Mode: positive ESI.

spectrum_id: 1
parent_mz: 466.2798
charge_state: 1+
93.0705 : 162 = C7H9+
95.0861 : 554 = C7H11+
105.0703 : 148 = C8H9+
107.0860 : 213 = C8H11+
109.1015 : 150 = C8H13+
119.0859 : 200 = C9H11+
121.1015 : 183 = C9H13+
133.1013 : 155 = C10H13+
301.2162 : 1000 = C20H29O2+
337.2737 : 178 = C21H37O3+
ID: C25H40NO7+; most likely C25H36O7 as [M+NH4]+. No structure assigned. Likely class: Prenol lipids. Energy setting: 27.5.

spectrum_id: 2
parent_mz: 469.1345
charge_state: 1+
97.0654 : 59 = C6H9O+
163.0392 : 49 = C9H7O3+
192.0417 : 85
215.0704 : 47 = C13H11O3+
221.0809 : 1000 = C12H13O4+
259.0967 : 90 = C15H15O4+
277.1073 : 72 = C15H17O5+
ID: C21H25O12+; most likely C21H24O12 as [M+H]+. No structure assigned. Energy setting: 27.5.

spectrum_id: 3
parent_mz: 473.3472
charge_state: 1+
55.0551 : 412 = C4H7+
67.0550 : 521 = C5H7+
69.0707 : 592 = C5H9+
81.0705 : 693 = C6H9+
83.0862 : 453 = C6H11+
95.0860 : 636 = C7H11+
343.2842 : 1000 = C20H39O4+
381.2995 : 492 = C23H41O4+ (C3H8O3 lost)
399.3105 : 684 = C23H43O5+ (C3H6O2 lost)
473.3466 : 792 = C26H49O7+ (precursor)
ID: Tentative composition C26H49O7+. Energy setting: 27.5.

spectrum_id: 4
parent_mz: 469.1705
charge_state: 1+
95.0497 : 726 = C6H7O+
123.0443 : 767 = C7H7O2+
140.0468 : 235 = C7H8O3+•
147.0441 : 78 = C9H7O2+
155.0703 : 417 = C8H11O3+
167.0703 : 186 = C9H11O3+
181.0496 : 266 = C9H9O4+
183.0653 : 1000 = C9H11O4+
208.0728 : 91
225.0758 : 244 = C11H13O5+
ID: Composition C22H29O11+; not identified further. Energy setting: 27.5.

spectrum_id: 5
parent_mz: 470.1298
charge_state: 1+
91.0548 : 89 = C7H7+
119.0495 : 213 = C8H7O+
147.0441 : 1000 = C9H7O2+
ID: C20H24NO12+; most likely C20H20O12 as [M+NH4]+. No structure assigned. Energy setting: 27.5.

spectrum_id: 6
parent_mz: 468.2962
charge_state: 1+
81.0706 : 186 = C6H9+
95.0861 : 224 = C7H11+
105.0703 : 161 = C8H9+
107.0861 : 225 = C8H11+
109.1016 : 224 = C8H13+
119.0858 : 296 = C9H11+
121.1014 : 154 = C9H13+
133.1014 : 193 = C10H13+
299.2007 : 373
317.2114 : 1000 = C20H29O3+
ID: C25H42NO7+; most likely C25H38O7 as [M+NH4]+. No structure assigned. Likely class: Prenol lipids. Energy setting: 27.5.

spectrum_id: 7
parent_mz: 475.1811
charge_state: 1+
89.0391 : 44 = C7H5+
117.0338 : 177 = C8H5O+
121.0287 : 40 = C7H5O2+
145.0284 : 437 = C9H5O2+
147.0441 : 61 = C9H7O2+
149.0597 : 67 = C9H9O2+
177.0547 : 1000 = C10H9O3+
ID: Composition C21H31O12+; not identified further. Likely class: Fatty Acyls. Energy setting: 27.5.

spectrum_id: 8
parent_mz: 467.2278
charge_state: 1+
81.0342 : 334 = C5H5O+
81.0706 : 666 = C6H9+
85.0290 : 475 = C4H5O2+
95.0861 : 555 = C7H11+
121.1015 : 338 = C9H13+
123.1171 : 370 = C9H15+
127.0393 : 396 = C6H7O3+
161.1327 : 684 = C12H17+
201.1639 : 1000 = C15H21+
203.1796 : 965 = C15H23+
ID: Composition C24H35O9+; not identified further. Likely class: Prenol lipids. Energy setting: 27.5.

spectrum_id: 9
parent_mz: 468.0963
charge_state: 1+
71.0499 : 711 = C4H7O+
196.0064 : 85 = C8H6NO3S+
224.0011 : 218 = C9H6NO4S+
294.0430 : 462 = C13H12NO5S+
422.0908 : 106 = C19H20NO8S+ (CH2O2 lost)
468.0957 : 1000 = C20H22NO10S+ (precursor)
ID: Formula only (level 4): ion C20H22NO10S+; adduct uncertain. Energy setting: 27.5.

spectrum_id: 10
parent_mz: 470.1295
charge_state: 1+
91.0548 : 70 = C7H7+
119.0495 : 201 = C8H7O+
147.0441 : 1000 = C9H7O2+
165.0547 : 74 = C9H9O3+
185.0445 : 48 = C8H9O5+
ID: C20H24NO12+; most likely C20H20O12 as [M+NH4]+. No structure assigned. Energy setting: 27.5.

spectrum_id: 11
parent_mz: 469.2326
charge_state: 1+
55.0551 : 104 = C4H7+
67.0551 : 357 = C5H7+
79.0549 : 178 = C6H7+
81.0705 : 297 = C6H9+
93.0704 : 208 = C7H9+
95.0861 : 217 = C7H11+
134.9819 : 1000 = CH5NaO4P+
335.2580 : 345 = C21H35O3+
357.2397 : 195
469.2328 : 748 = C22H39NaO7P+ (precursor)
ID: C22H39NaO7P+; most likely C22H39O7P as [M+Na]+. No structure assigned. Energy setting: 27.5.

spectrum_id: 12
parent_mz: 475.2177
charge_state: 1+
69.0343 : 434 = C4H5O+
85.0291 : 655 = C4H5O2+
109.0651 : 448 = C7H9O+
133.1013 : 457 = C10H13+
147.1169 : 362 = C11H15+
163.1332 : 532 = C8H19O3+
164.1365 : 388
191.1431 : 392 = C13H19O+
209.1537 : 1000 = C13H21O2+
227.1644 : 501 = C13H23O3+
ID: Composition C22H35O11+; not identified further. Energy setting: 27.5.

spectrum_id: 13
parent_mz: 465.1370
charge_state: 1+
69.9377 : 19
216.0758 : 76 = C11H13NaO3+•
217.0837 : 80 = C11H14NaO3+
227.0521 : 16
271.0424 : 28 = C9H12NaO8+
303.0495 : 41
379.1361 : 35 = C17H24NaO8+ (C3H2O3 lost)
421.1472 : 288 = C19H26NaO9+ (CO2 lost)
465.1372 : 1000 = C20H26NaO11+ (precursor)
ID: C20H26NaO11+; most likely C20H26O11 as [M+Na]+. No structure assigned. Energy setting: 27.5.
Chance of each structure for C20H26O11 [M+Na]+: CC=Cc1cc(OC)c(OC2OC(COC(=O)CC(=O)O)C(O)C(O)C2O)c(OC)c1 (in silico) (18%); not listed (82%)

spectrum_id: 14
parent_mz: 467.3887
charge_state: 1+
81.0706 : 513 = C6H9+
95.0861 : 1000 = C7H11+
107.0860 : 725 = C8H11+
109.1016 : 807 = C8H13+
119.0858 : 704 = C9H11+
121.1015 : 575 = C9H13+
133.1013 : 437 = C10H13+
189.1639 : 635 = C14H21+
191.1796 : 645 = C14H23+
407.3676 : 693 = C30H47+ (C2H4O2 lost)
ID: Composition C32H51O2+; not identified further. Likely class: Prenol lipids. Energy setting: 27.5.

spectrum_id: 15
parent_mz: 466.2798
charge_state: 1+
93.0704 : 144 = C7H9+
95.0861 : 469 = C7H11+
107.0859 : 200 = C8H11+
109.1016 : 164 = C8H13+
119.0859 : 178 = C9H11+
121.1014 : 178 = C9H13+
133.1013 : 122 = C10H13+
283.2053 : 130 = C20H27O+
301.2161 : 1000 = C20H29O2+
312.2616 : 173
ID: C25H40NO7+; most likely C25H36O7 as [M+NH4]+. No structure assigned. Likely class: Prenol lipids. Energy setting: 27.5.

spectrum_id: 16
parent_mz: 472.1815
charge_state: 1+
71.0499 : 51 = C4H7O+
85.0290 : 101 = C4H5O2+
114.0553 : 119 = C5H8NO2+
147.0440 : 47 = C9H7O2+
205.0495 : 53 = C11H9O4+
215.0701 : 65 = C13H11O3+
233.0808 : 70 = C13H13O4+
247.0967 : 151 = C14H15O4+
264.1229 : 63 = C14H18NO4+
310.1284 : 1000 = C15H20NO6+
ID: Tentative composition C21H30NO11+. Energy setting: 27.5.

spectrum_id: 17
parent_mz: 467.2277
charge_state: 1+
69.0343 : 475 = C4H5O+
81.0341 : 523 = C5H5O+
85.0290 : 1000 = C4H5O2+
97.0288 : 363 = C5H5O2+
109.0288 : 496 = C6H5O2+
127.0391 : 891 = C6H7O3+
147.0440 : 834 = C9H7O2+
159.0289 : 364 = C6H7O5+
201.1637 : 586 = C15H21+
219.1744 : 420 = C15H23O+
ID: Composition C24H35O9+; not identified further. Energy setting: 27.5.

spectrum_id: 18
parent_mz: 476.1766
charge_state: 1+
81.0341 : 81 = C5H5O+
85.0291 : 168 = C4H5O2+
87.0084 : 63 = C3H3O3+
97.0290 : 71 = C5H5O2+
105.0704 : 493 = C8H9+
115.0545 : 95 = C9H7+
127.0392 : 117 = C6H7O3+
133.0650 : 481 = C9H9O+
161.0599 : 1000 = C10H9O2+
193.0862 : 924 = C11H13O3+
ID: C20H30NO12+; most likely C20H26O12 as [M+NH4]+. No structure assigned. Energy setting: 27.5.
Chance of each structure for C20H26O12 [M+NH4]+: COc1cc(C=CCO)cc(OC)c1OC1OC(COC(=O)CC(=O)O)C(O)C(O)C1O (in silico) (20%); not listed (80%)

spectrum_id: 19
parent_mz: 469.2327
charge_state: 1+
67.0551 : 268 = C5H7+
79.0549 : 141 = C6H7+
81.0706 : 235 = C6H9+
93.0704 : 168 = C7H9+
95.0861 : 192 = C7H11+
107.0860 : 76 = C8H11+
134.9819 : 1000 = CH5NaO4P+
335.2581 : 369 = C21H35O3+
357.2401 : 218
469.2326 : 709 = C22H39NaO7P+ (precursor)
ID: C22H39NaO7P+; most likely C22H39O7P as [M+Na]+. No structure assigned. Energy setting: 27.5.

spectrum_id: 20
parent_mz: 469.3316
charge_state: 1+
81.0706 : 426 = C6H9+
95.0861 : 329 = C7H11+
97.0654 : 686 = C6H9O+
105.0704 : 285 = C8H9+
119.0858 : 340 = C9H11+
163.0391 : 570 = C9H7O3+
173.0235 : 488
215.0703 : 641 = C13H11O3+
259.0967 : 1000 = C15H15O4+
277.1071 : 864
ID: Composition C30H45O4+; not identified further. Energy setting: 27.5.

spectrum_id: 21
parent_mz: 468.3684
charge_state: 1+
67.0551 : 305 = C5H7+
83.0862 : 642 = C6H11+
97.0291 : 250 = C5H5O2+
107.0860 : 790 = C8H11+
109.1013 : 209 = C8H13+
125.0963 : 901 = C8H13O+
163.1120 : 229 = C11H15O+
181.1225 : 710 = C11H17O2+
205.1224 : 361 = C13H17O2+
223.1331 : 1000 = C13H19O3+
ID: C27H50NO5+; most likely C27H46O5 as [M+NH4]+. No structure assigned. Energy setting: 27.5.

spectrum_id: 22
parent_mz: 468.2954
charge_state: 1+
81.0705 : 202 = C6H9+
93.0704 : 193 = C7H9+
95.0860 : 282 = C7H11+
105.0703 : 231 = C8H9+
107.0859 : 253 = C8H11+
109.1014 : 260 = C8H13+
119.0857 : 309 = C9H11+
133.1012 : 243 = C10H13+
299.2006 : 352
317.2109 : 1000 = C20H29O3+
ID: C25H42NO7+; most likely C25H38O7 as [M+NH4]+. No structure assigned. Energy setting: 27.5.

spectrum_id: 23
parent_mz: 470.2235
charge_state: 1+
69.0343 : 264 = C4H5O+
81.0706 : 489 = C6H9+
85.0291 : 407 = C4H5O2+
123.1171 : 290 = C9H15+
127.0391 : 274 = C6H7O3+
147.0440 : 339 = C9H7O2+
151.1120 : 298 = C10H15O+
169.1224 : 822 = C10H17O2+
187.1330 : 1000 = C10H19O3+
205.1437 : 234 = C10H21O4+
ID: C19H36NO12+; most likely C19H32O12 as [M+NH4]+. No structure assigned. Energy setting: 27.5.

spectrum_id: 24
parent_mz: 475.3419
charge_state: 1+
81.0342 : 83 = C5H5O+
95.0860 : 59 = C7H11+
109.0288 : 208 = C6H5O2+
109.1015 : 64 = C8H13+
119.0858 : 83 = C9H11+
125.0963 : 122 = C8H13O+
127.0392 : 345 = C6H7O3+
137.0962 : 112 = C9H13O+
165.0911 : 1000 = C10H13O2+
225.1121 : 82 = C12H17O4+
ID: Composition C29H47O5+; not identified further. Likely class: Prenol lipids. Energy setting: 27.5.

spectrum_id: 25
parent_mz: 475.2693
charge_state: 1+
67.0551 : 222 = C5H7+
79.0549 : 238 = C6H7+
81.0342 : 262 = C5H5O+
105.0704 : 208 = C8H9+
109.0288 : 456 = C6H5O2+
125.0963 : 285 = C8H13O+
127.0392 : 707 = C6H7O3+
383.2218 : 520 = C24H31O4+ (C3H8O3 lost)
457.2593 : 478 = C27H37O6+ (H2O lost)
475.2705 : 1000 = C27H39O7+ (precursor)
ID: Composition C27H39O7+; not identified further. Energy setting: 27.5.

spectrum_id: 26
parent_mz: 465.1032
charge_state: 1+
69.0343 : 46 = C4H5O+
85.0291 : 108 = C4H5O2+
97.0289 : 45 = C5H5O2+
153.0183 : 45 = C7H5O4+
229.0498 : 50 = C13H9O4+
303.0499 : 1000 = C15H11O7+
ID: Hyperoside, C21H20O12, [M+H]+, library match (level 2). SMILES O=c1c(OC2OC(CO)C(O)C(O)C2O)c(-c2ccc(O)c(O)c2)oc2cc(O)cc(O)c12 Could also be Isoquercitroside (O=c1c(OC2OC(C(O)CO)C(O)C2O)c(-c2ccc(O)c(O)c2)oc2cc(O)cc(O)c12). Class: Phenylpropanoids and polyketides / Flavonoids. Energy setting: 27.5.

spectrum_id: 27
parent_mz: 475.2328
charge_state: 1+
79.0549 : 167 = C6H7+
81.0341 : 222 = C5H5O+
81.0705 : 177 = C6H9+
109.0288 : 550 = C6H5O2+
119.0858 : 207 = C9H11+
125.0963 : 385 = C8H13O+
127.0391 : 1000 = C6H7O3+
225.1116 : 228
383.2218 : 248 = C24H31O4+ (C2H4O4 lost)
457.2619 : 215
ID: Composition C26H35O8+; not identified further. Energy setting: 27.5.

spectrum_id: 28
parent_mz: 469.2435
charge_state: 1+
81.0706 : 550 = C6H9+
85.0291 : 467 = C4H5O2+
93.0705 : 930 = C7H9+
95.0861 : 505 = C7H11+
105.0703 : 588 = C8H9+
107.0860 : 401 = C8H11+
109.1016 : 554 = C8H13+
119.0858 : 513 = C9H11+
147.1169 : 618 = C11H15+
203.1797 : 1000 = C15H23+
ID: Composition C24H37O9+; not identified further. Energy setting: 27.5.

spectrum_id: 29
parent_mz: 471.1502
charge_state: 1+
55.0187 : 85 = C3H3O+
59.0612 : 44
97.0290 : 48 = C5H5O2+
115.0393 : 180 = C5H7O3+
117.0338 : 129 = C8H5O+
145.0285 : 554 = C9H5O2+
149.0597 : 63 = C9H9O2+
177.0547 : 1000 = C10H9O3+
195.0653 : 93 = C10H11O4+
309.0970 : 749 = C15H17O7+
ID: Composition C21H27O12+; not identified further. Energy setting: 27.5.

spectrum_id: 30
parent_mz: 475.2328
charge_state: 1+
81.0342 : 178 = C5H5O+
109.0288 : 568 = C6H5O2+
119.0859 : 193 = C9H11+
125.0964 : 311 = C8H13O+
127.0392 : 1000 = C6H7O3+
133.1013 : 117 = C10H13+
161.0963 : 96 = C11H13O+
165.0912 : 939 = C10H13O2+
207.1020 : 106 = C12H15O3+
225.1122 : 207 = C12H17O4+
ID: Composition C26H35O8+; not identified further. Energy setting: 27.5.

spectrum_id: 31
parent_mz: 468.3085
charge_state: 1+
60.0816 : 165 = C3H10N+
71.0738 : 51
86.0971 : 481 = C5H12N+
104.1074 : 990 = C5H14NO+
125.0000 : 252 = C2H6O4P+
184.0734 : 1000 = C5H15NO4P+
450.2981 : 94 = C22H45NO6P+ (H2O lost)
468.3087 : 389 = C22H47NO7P+ (precursor)
ID: Lipid: LPC 14:0 (C22H46NO7P, [M+H]+). Energy setting: 27.5.

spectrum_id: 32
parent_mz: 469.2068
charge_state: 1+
67.0551 : 693 = C5H7+
85.0291 : 659 = C4H5O2+
95.0497 : 936 = C6H7O+
105.0703 : 704 = C8H9+
131.0857 : 717 = C10H11+
173.1327 : 667 = C13H17+
201.1275 : 723 = C14H17O+
219.1380 : 517 = C14H19O2+
345.1181 : 737 = C15H21O9+
469.2078 : 1000 = C23H33O10+ (precursor)
ID: Composition C23H33O10+; not identified further. Energy setting: 27.5.

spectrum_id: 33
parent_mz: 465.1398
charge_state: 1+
97.0289 : 51 = C5H5O2+
117.0338 : 59 = C8H5O+
127.0392 : 1000 = C6H7O3+
145.0285 : 192 = C9H5O2+
177.0548 : 406 = C10H9O3+
339.1075 : 112 = C16H19O8+
ID: Composition C22H25O11+; not identified further. Likely class: Cinnamic acids and derivatives. Energy setting: 27.5.

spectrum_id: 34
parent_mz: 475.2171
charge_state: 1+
85.0290 : 449 = C4H5O2+
97.0652 : 291 = C6H9O+
109.0652 : 498 = C7H9O+
127.0393 : 248 = C6H7O3+
133.1014 : 604 = C10H13+
147.1169 : 327 = C11H15+
173.1328 : 298 = C13H17+
191.1431 : 432 = C13H19O+
209.1537 : 1000 = C13H21O2+
227.1642 : 632 = C13H23O3+
ID: Composition C22H35O11+; not identified further. Energy setting: 27.5.

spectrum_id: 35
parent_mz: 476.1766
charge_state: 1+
85.0291 : 230 = C4H5O2+
105.0703 : 536 = C8H9+
107.0859 : 120 = C8H11+
109.1016 : 125 = C8H13+
115.0546 : 116 = C9H7+
127.0392 : 118 = C6H7O3+
133.0649 : 520 = C9H9O+
161.0598 : 1000 = C10H9O2+
177.0550 : 119 = C10H9O3+
193.0861 : 911 = C11H13O3+
ID: C20H30NO12+; most likely C20H26O12 as [M+NH4]+. No structure assigned. Likely class: Organooxygen compounds. Energy setting: 27.5.
Chance of each structure for C20H26O12 [M+NH4]+: COc1cc(C=CCO)cc(OC)c1OC1OC(COC(=O)CC(=O)O)C(O)C(O)C1O (in silico) (20%); not listed (80%)

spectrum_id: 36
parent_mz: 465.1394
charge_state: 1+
89.0391 : 49 = C7H5+
117.0339 : 163 = C8H5O+
127.0392 : 301 = C6H7O3+
145.0285 : 432 = C9H5O2+
149.0598 : 57 = C9H9O2+
177.0547 : 1000 = C10H9O3+
303.0503 : 62 = C15H11O7+
321.0969 : 69 = C16H17O7+
339.1073 : 47 = C16H19O8+
ID: Composition C22H25O11+; not identified further. Energy setting: 27.5.

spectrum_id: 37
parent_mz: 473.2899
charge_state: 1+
89.0392 : 65 = C7H5+
117.0338 : 186 = C8H5O+
145.0285 : 434 = C9H5O2+
149.0600 : 65 = C9H9O2+
177.0547 : 1000 = C10H9O3+
186.0549 : 42
ID: Composition C28H41O6+; not identified further. Energy setting: 27.5.

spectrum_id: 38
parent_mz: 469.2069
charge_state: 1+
85.0291 : 572 = C4H5O2+
95.0497 : 497 = C6H7O+
105.0703 : 578 = C8H9+
131.0857 : 579 = C10H11+
173.1327 : 809 = C13H17+
201.1275 : 1000 = C14H17O+
219.1380 : 523 = C14H19O2+
293.1748 : 511 = C17H25O4+
345.1182 : 404 = C15H21O9+
469.2074 : 806 = C23H33O10+ (precursor)
ID: Composition C23H33O10+; not identified further. Energy setting: 27.5.

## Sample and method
Species named by the depositors: Solidago canadensis
Acquired on: Q Exactive
Data set: Reference metabolome of Solidago canadensis, several tissues, redundant spectra removed
